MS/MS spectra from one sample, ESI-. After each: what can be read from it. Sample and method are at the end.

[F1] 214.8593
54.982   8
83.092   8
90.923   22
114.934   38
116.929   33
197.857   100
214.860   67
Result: No annotation. RT = 21.3 min Energy setting: 40.

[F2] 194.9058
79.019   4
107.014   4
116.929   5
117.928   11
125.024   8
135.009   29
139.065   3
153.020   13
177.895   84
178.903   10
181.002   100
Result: Unknown. RT = 22.3 min Energy setting: 40.

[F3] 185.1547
51.996   2
61.988   4
97.066   3 [C6H9O- (C5H12O lost)]
99.081   3 [C6H11O- (C5H10O lost)]
122.967   3
123.082   2 [C8H11O- (C3H10O lost)]
124.005   2
141.092   6 [C8H13O2- (C3H8 lost)]
141.128   3 [C9H17O- (C2H4O lost)]
185.155   100 [precursor]
Result: Ion formula C11H21O2-; adduct and structure open. RT = 23.3 min Energy setting: 40.

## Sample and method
MS platform: Thermo Q Exactive HF-X Orbitrap
Method: negative ion data-dependent MS/MS
Run type: pooled QC
Sample: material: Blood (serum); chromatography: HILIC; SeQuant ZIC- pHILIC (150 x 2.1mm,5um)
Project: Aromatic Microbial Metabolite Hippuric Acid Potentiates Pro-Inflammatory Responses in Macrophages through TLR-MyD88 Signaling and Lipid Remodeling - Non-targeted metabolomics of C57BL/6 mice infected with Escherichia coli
